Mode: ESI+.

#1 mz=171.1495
79.0543: 1 | 83.0493: 2 | 83.0858: 13 [C6H11+] | 88.9528: 12 | 89.0712: 73 [C3H9N2O+] |
97.0286: 1 | 97.0651: 2 | 106.9632: 2 | 107.0857: 1 | 111.0442: 6 |
111.0809: 2 | 125.0603: 4 | 125.0962: 1 | 130.0170: 4 | 139.0396: 2 |
147.9454: 2 | 147.9694: 3 | 148.0285: 1 | 153.0548: 3 | 153.0916: 1 |
157.0134: 4 | 171.1495: 100 [C9H19N2O+ (precursor)]
ID: C9H19N2O+; most likely C9H18N2O as [M+H]+. No structure assigned. Confidence 0.96. Retention time: 32 s.

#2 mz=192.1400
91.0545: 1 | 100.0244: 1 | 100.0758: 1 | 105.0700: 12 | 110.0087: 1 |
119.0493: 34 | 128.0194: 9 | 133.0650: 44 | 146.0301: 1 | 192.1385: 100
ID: Not annotated. Retention time: 39 s.

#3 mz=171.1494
83.0492: 2 | 83.0858: 12 [C6H11+] | 88.9528: 16 | 89.0711: 71 [C3H9N2O+] | 93.0702: 1 |
97.0076: 1 | 97.0287: 1 | 97.0648: 2 | 106.9632: 3 | 107.0856: 3 [C8H11+] |
111.0442: 8 | 111.0805: 2 | 120.0236: 1 | 125.0599: 3 | 125.0962: 3 [C8H13O+] |
130.0080: 1 | 139.0392: 2 | 148.0189: 3 | 153.0543: 3 | 153.0913: 1 |
157.0133: 4 | 171.1495: 100 [C9H19N2O+ (precursor)]
ID: C9H19N2O+; most likely C9H18N2O as [M+H]+. No structure assigned. Confidence 0.96. Retention time: 117 s.

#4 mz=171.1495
79.0544: 2 | 81.0701: 2 | 83.0493: 2 | 83.0858: 15 [C6H11+] | 88.9528: 13 |
89.0711: 74 [C3H9N2O+] | 93.0698: 2 | 97.0078: 2 | 97.0648: 3 [C6H9O+] | 106.9632: 3 |
107.0856: 2 | 111.0442: 8 | 111.0806: 3 | 125.0600: 4 | 125.0963: 2 |
130.0083: 2 | 139.0389: 2 | 148.0185: 3 | 153.0547: 2 | 153.0912: 2 |
157.0136: 5 | 171.1495: 100 [C9H19N2O+ (precursor)]
ID: C9H19N2O+; most likely C9H18N2O as [M+H]+. No structure assigned. Confidence 0.96. Retention time: 80 s.

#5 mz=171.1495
83.0491: 2 | 83.0858: 13 [C6H11+] | 88.9527: 11 | 89.0711: 71 [C3H9N2O+] | 93.0700: 1 |
97.0080: 2 | 97.0287: 1 | 97.0649: 2 | 106.9632: 2 | 107.0857: 2 |
111.0444: 6 | 111.0804: 2 | 125.0598: 3 | 125.0963: 2 | 130.0168: 3 |
139.0392: 2 | 147.9449: 2 | 148.0183: 2 | 153.0548: 2 | 153.0913: 2 |
157.0136: 4 | 171.1495: 100 [C9H19N2O+ (precursor)]
ID: C9H19N2O+; most likely C9H18N2O as [M+H]+. No structure assigned. Confidence 0.96. Retention time: 37 s.

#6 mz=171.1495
81.0702: 1 | 83.0493: 2 | 83.0858: 14 [C6H11+] | 88.9528: 17 | 89.0712: 70 [C3H9N2O+] |
93.0700: 3 | 97.0076: 3 | 97.0286: 1 | 97.0649: 3 | 106.9632: 3 |
107.0857: 1 | 111.0443: 6 | 111.0806: 3 [C7H11O+] | 124.9743: 2 | 125.0599: 4 |
125.0960: 2 | 130.0081: 2 | 139.0389: 2 | 148.0184: 3 | 153.0546: 2 |
157.0137: 4 | 171.1495: 100 [C9H19N2O+ (precursor)]
ID: C9H19N2O+; most likely C9H18N2O as [M+H]+. No structure assigned. Confidence 0.96. Retention time: 133 s.

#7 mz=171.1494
79.0543: 2 | 83.0492: 2 | 83.0858: 14 [C6H11+] | 88.9528: 17 | 89.0711: 73 [C3H9N2O+] |
93.0699: 2 | 97.0077: 2 | 97.0286: 2 | 97.0649: 3 | 106.9632: 4 |
107.0855: 2 | 111.0442: 6 | 111.0806: 3 | 125.0597: 3 | 125.0960: 1 |
130.0080: 2 | 139.0391: 2 | 148.0183: 2 | 153.0546: 2 | 153.0913: 2 |
157.0134: 3 | 171.1495: 100 [C9H19N2O+ (precursor)]
ID: C9H19N2O+; most likely C9H18N2O as [M+H]+. No structure assigned. Confidence 0.96. Retention time: 128 s.

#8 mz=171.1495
79.0543: 2 | 81.0702: 1 | 83.0492: 2 | 83.0858: 12 [C6H11+] | 88.9529: 14 |
89.0712: 70 [C3H9N2O+] | 93.0698: 1 | 97.0078: 2 | 97.0286: 3 | 97.0649: 2 |
106.9632: 3 | 107.0858: 2 | 111.0444: 7 | 111.0805: 3 | 125.0602: 4 |
125.0964: 2 | 130.0081: 2 | 139.0394: 2 | 148.0187: 3 | 153.0549: 2 |
157.0136: 4 | 171.1495: 100 [C9H19N2O+ (precursor)]
ID: C9H19N2O+; most likely C9H18N2O as [M+H]+. No structure assigned. Confidence 0.96. Retention time: 96 s.

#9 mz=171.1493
79.0545: 1 | 83.0493: 2 | 83.0858: 14 [C6H11+] | 88.9527: 15 | 89.0711: 76 [C3H9N2O+] |
93.0699: 2 | 97.0075: 3 | 97.0284: 3 | 97.0648: 3 | 106.9632: 2 |
107.0856: 3 | 111.0442: 8 | 111.0803: 2 | 125.0596: 4 | 125.0962: 3 |
130.0081: 2 | 139.0390: 3 | 148.0186: 3 | 153.0546: 3 | 153.0916: 2 |
157.0135: 5 | 171.1494: 100 [C9H19N2O+ (precursor)]
ID: C9H19N2O+; most likely C9H18N2O as [M+H]+. No structure assigned. Confidence 0.96. Retention time: 74 s.

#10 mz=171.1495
79.0546: 1 | 83.0494: 2 | 83.0859: 12 [C6H11+] | 88.9528: 12 | 89.0712: 66 [C3H9N2O+] |
93.0699: 2 | 97.0077: 3 | 97.0284: 2 | 97.0647: 3 | 106.9633: 3 |
107.0855: 2 | 111.0442: 6 | 111.0807: 3 [C7H11O+] | 120.0237: 1 | 125.0602: 4 |
125.0961: 2 | 130.0083: 2 | 139.0391: 3 | 148.0185: 3 | 153.0549: 3 |
157.0140: 4 | 171.1495: 100 [C9H19N2O+ (precursor)]
ID: C9H19N2O+; most likely C9H18N2O as [M+H]+. No structure assigned. Confidence 0.96. Retention time: 58 s.

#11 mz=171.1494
79.0545: 1 | 81.0700: 1 | 83.0858: 12 [C6H11+] | 88.9528: 24 | 89.0711: 75 [C3H9N2O+] |
97.0078: 3 | 97.0286: 1 | 97.0650: 2 | 106.9633: 4 | 107.0855: 2 |
111.0442: 7 | 120.0237: 2 | 124.9738: 1 | 125.0599: 4 | 125.0966: 2 |
130.0079: 3 | 139.0395: 2 | 147.9899: 1 | 148.0188: 4 | 153.0548: 3 |
157.0134: 4 | 171.1495: 100 [C9H19N2O+ (precursor)]
ID: C9H19N2O+; most likely C9H18N2O as [M+H]+. No structure assigned. Confidence 0.96. Retention time: 165 s.

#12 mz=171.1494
79.0545: 1 | 83.0492: 3 | 83.0858: 12 [C6H11+] | 88.9527: 22 | 89.0711: 77 [C3H9N2O+] |
97.0076: 3 | 97.0648: 3 [C6H9O+] | 106.9635: 5 | 107.0857: 3 | 111.0443: 7 |
120.0235: 1 | 124.9738: 1 | 125.0597: 3 | 125.0960: 1 | 130.0081: 3 |
139.0390: 3 | 147.9899: 1 | 148.0184: 5 | 153.0547: 3 | 153.0910: 1 |
157.0134: 4 | 171.1493: 100 [C9H19N2O+ (precursor)]
ID: C9H19N2O+; most likely C9H18N2O as [M+H]+. No structure assigned. Confidence 0.96. Retention time: 159 s.

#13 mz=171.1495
79.0543: 2 | 83.0495: 2 | 83.0857: 14 [C6H11+] | 88.9527: 16 | 89.0711: 72 [C3H9N2O+] |
93.0699: 3 | 97.0077: 3 | 97.0283: 1 | 97.0649: 2 | 106.9631: 3 |
107.0855: 3 | 111.0444: 8 | 111.0806: 2 | 125.0600: 3 | 125.0962: 2 |
130.0082: 2 | 139.0391: 2 | 148.0189: 3 | 153.0553: 2 | 153.0910: 2 |
157.0134: 4 | 171.1494: 100 [C9H19N2O+ (precursor)]
ID: C9H19N2O+; most likely C9H18N2O as [M+H]+. No structure assigned. Confidence 0.96. Retention time: 122 s.

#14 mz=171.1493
79.0543: 1 | 83.0491: 2 | 83.0857: 15 [C6H11+] | 88.9527: 20 | 89.0711: 74 [C3H9N2O+] |
93.0698: 2 | 97.0076: 3 | 97.0648: 3 | 106.9632: 4 | 107.0857: 2 |
111.0443: 6 | 111.0806: 1 | 124.9738: 2 | 125.0602: 4 | 125.0966: 2 |
130.0079: 2 | 139.0389: 2 | 148.0188: 5 | 153.0544: 1 | 153.0916: 2 |
157.0135: 4 | 171.1494: 100 [C9H19N2O+ (precursor)]
ID: C9H19N2O+; most likely C9H18N2O as [M+H]+. No structure assigned. Confidence 0.96. Retention time: 154 s.

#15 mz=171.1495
79.0547: 1 | 83.0494: 1 | 83.0858: 14 [C6H11+] | 88.9528: 14 | 89.0711: 74 [C3H9N2O+] |
93.0697: 2 | 97.0075: 1 | 97.0285: 3 | 97.0650: 3 | 106.9631: 2 |
107.0858: 2 | 111.0444: 7 | 111.0805: 2 | 125.0603: 5 | 125.0955: 2 |
130.0079: 2 | 139.0391: 3 | 148.0188: 3 | 153.0550: 3 | 153.0920: 2 |
157.0133: 3 | 171.1495: 100 [C9H19N2O+ (precursor)]
ID: C9H19N2O+; most likely C9H18N2O as [M+H]+. No structure assigned. Confidence 0.96. Retention time: 91 s.

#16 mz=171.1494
79.0545: 1 | 83.0492: 2 | 83.0857: 13 [C6H11+] | 88.9527: 15 | 89.0711: 77 [C3H9N2O+] |
93.0699: 3 | 97.0077: 2 | 97.0284: 2 | 97.0648: 3 | 106.9634: 3 |
107.0852: 2 | 111.0444: 6 | 111.0805: 3 | 120.0238: 2 | 125.0604: 4 |
125.0964: 2 | 130.0079: 2 | 139.0390: 2 | 148.0185: 3 | 153.0549: 2 |
157.0132: 5 | 171.1494: 100 [C9H19N2O+ (precursor)]
ID: C9H19N2O+; most likely C9H18N2O as [M+H]+. No structure assigned. Confidence 0.96. Retention time: 69 s.

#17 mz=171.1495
79.0544: 1 | 83.0492: 2 | 83.0858: 11 [C6H11+] | 88.9527: 18 | 89.0711: 72 [C3H9N2O+] |
97.0078: 2 | 97.0281: 2 | 106.9631: 4 | 107.0855: 2 | 111.0444: 5 |
111.0803: 1 | 124.9740: 1 | 125.0597: 4 | 125.0962: 2 | 130.0083: 2 |
139.0026: 1 | 139.0392: 2 | 148.0183: 4 | 153.0550: 2 | 153.0912: 2 |
157.0134: 5 | 171.1495: 100 [C9H19N2O+ (precursor)]
ID: C9H19N2O+; most likely C9H18N2O as [M+H]+. No structure assigned. Confidence 0.96. Retention time: 138 s.

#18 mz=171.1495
79.0545: 2 | 83.0493: 3 | 83.0858: 11 [C6H11+] | 88.9528: 10 | 89.0711: 71 [C3H9N2O+] |
97.0077: 1 | 97.0286: 2 | 97.0650: 3 [C6H9O+] | 106.9632: 2 | 107.0856: 2 |
111.0444: 6 | 111.0805: 2 | 125.0600: 3 | 125.0964: 2 | 126.9556: 2 |
130.0084: 2 | 139.0388: 2 | 148.0189: 2 | 153.0553: 4 | 153.0916: 2 |
157.0134: 4 | 171.1495: 100 [C9H19N2O+ (precursor)]
ID: C9H19N2O+; most likely C9H18N2O as [M+H]+. No structure assigned. Confidence 0.96. Retention time: 53 s.

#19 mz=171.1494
79.0543: 2 | 83.0492: 2 | 83.0857: 14 [C6H11+] | 88.9527: 14 | 89.0711: 77 [C3H9N2O+] |
93.0698: 1 | 97.0076: 2 | 97.0284: 2 | 97.0648: 2 | 106.9630: 3 |
107.0855: 2 | 111.0441: 6 | 111.0806: 3 | 124.9736: 1 | 125.0600: 4 |
125.0961: 2 | 139.0386: 3 | 148.0186: 3 | 153.0549: 3 | 153.0916: 2 |
157.0132: 2 | 171.1494: 100 [C9H19N2O+ (precursor)]
ID: C9H19N2O+; most likely C9H18N2O as [M+H]+. No structure assigned. Confidence 0.96. Retention time: 64 s.

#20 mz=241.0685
81.0700: 17 [C6H9+] | 93.0702: 9 [C7H9+] | 95.0857: 21 [C7H11+] | 107.0856: 9 | 109.1012: 9 |
119.0855: 7 | 121.0648: 8 [C8H9O+] | 121.1012: 18 | 135.0806: 24 | 135.1170: 8 |
153.0906: 8 | 159.0654: 30 [C7H11O4+] | 163.0760: 19 | 167.0711: 7 [C9H11O3+] | 177.0920: 18 |
181.0476: 100 [C7H10NaO4+] | 181.0858: 19 | 195.1015: 8 | 205.1230: 11 | 223.0972: 22 |
223.1323: 9 | 241.0681: 95 [C9H14NaO6+ (precursor)]
ID: Ion formula C9H14NaO6+; adduct and structure open. Confidence 0.93. Retention time: 39 s.
Candidates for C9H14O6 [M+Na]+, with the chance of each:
- triacetin, CC(=O)OCC(COC(C)=O)OC(C)=O, p=0.36
- dimethyl 3-acetyloxypentanedioate, COC(=O)CC(CC(=O)OC)OC(C)=O, p=0.06
- 3-acetyloxy-2-(acetyloxymethyl)-2-methylpropanoic acid, CC(=O)OCC(C)(COC(C)=O)C(=O)O, p=0.05
- not listed, p=0.53

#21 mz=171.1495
81.0701: 1 | 83.0494: 1 | 83.0857: 12 [C6H11+] | 88.9528: 21 | 89.0711: 73 [C3H9N2O+] |
93.0697: 1 | 97.0077: 3 | 97.0286: 3 | 97.0649: 2 | 106.9630: 5 |
111.0440: 7 | 111.0806: 2 | 125.0599: 3 | 125.0966: 2 | 130.0082: 2 |
147.9903: 1 | 148.0186: 5 | 153.0547: 3 | 153.0913: 1 | 157.0133: 4 |
157.0490: 1 | 171.1494: 100 [C9H19N2O+ (precursor)]
ID: C9H19N2O+; most likely C9H18N2O as [M+H]+. No structure assigned. Confidence 0.96. Retention time: 149 s.

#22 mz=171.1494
83.0493: 3 [C5H7O+] | 83.0858: 12 [C6H11+] | 88.9528: 16 | 89.0711: 72 [C3H9N2O+] | 93.0701: 2 |
97.0076: 1 | 97.0286: 2 | 97.0647: 3 [C6H9O+] | 106.9633: 5 | 107.0858: 3 [C8H11+] |
111.0442: 6 | 111.0804: 3 [C7H11O+] | 120.0240: 1 | 124.9740: 1 | 125.0600: 4 |
125.0964: 2 | 139.0389: 3 | 148.0186: 2 | 153.0549: 3 | 153.0914: 1 |
157.0136: 4 | 171.1495: 100 [C9H19N2O+ (precursor)]
ID: C9H19N2O+; most likely C9H18N2O as [M+H]+. No structure assigned. Confidence 0.96. Retention time: 107 s.

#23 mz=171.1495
79.0542: 1 | 83.0492: 2 | 83.0858: 12 [C6H11+] | 88.9528: 12 | 89.0712: 65 [C3H9N2O+] |
93.0699: 2 | 97.0076: 1 | 97.0284: 2 | 97.0648: 3 [C6H9O+] | 106.9632: 3 |
107.0855: 2 | 111.0442: 8 | 111.0806: 2 | 125.0598: 4 | 125.0966: 2 |
130.0082: 2 | 139.0393: 2 | 148.0183: 3 | 153.0546: 3 | 153.0914: 2 |
157.0134: 3 | 171.1495: 100 [C9H19N2O+ (precursor)]
ID: C9H19N2O+; most likely C9H18N2O as [M+H]+. No structure assigned. Confidence 0.96. Retention time: 101 s.

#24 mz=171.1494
79.0544: 1 | 83.0492: 3 | 83.0857: 15 [C6H11+] | 88.9528: 18 | 89.0711: 76 [C3H9N2O+] |
93.0699: 1 | 97.0075: 3 | 97.0285: 1 | 97.0648: 3 [C6H9O+] | 106.9634: 4 |
107.0857: 3 | 111.0441: 6 | 111.0806: 2 | 125.0597: 3 | 125.0963: 2 |
130.0079: 1 | 139.0391: 3 | 148.0184: 3 | 153.0547: 3 | 153.0905: 1 |
157.0131: 5 | 171.1494: 100 [C9H19N2O+ (precursor)]
ID: C9H19N2O+; most likely C9H18N2O as [M+H]+. No structure assigned. Confidence 0.96. Retention time: 112 s.

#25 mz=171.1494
79.0545: 1 | 83.0495: 1 | 83.0859: 13 [C6H11+] | 88.9528: 19 | 89.0712: 71 [C3H9N2O+] |
93.0699: 1 | 97.0077: 3 | 97.0648: 3 | 106.9634: 4 | 107.0854: 2 |
111.0444: 5 | 111.0808: 2 | 120.0242: 1 | 125.0598: 3 | 125.0964: 2 |
130.0081: 2 | 139.0391: 3 | 148.0192: 3 | 153.0551: 2 | 153.0910: 3 |
157.0133: 3 | 171.1495: 100 [C9H19N2O+ (precursor)]
ID: C9H19N2O+; most likely C9H18N2O as [M+H]+. No structure assigned. Confidence 0.96. Retention time: 144 s.

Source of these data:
MS platform: Q Exactive
Run type: blank
Dataset: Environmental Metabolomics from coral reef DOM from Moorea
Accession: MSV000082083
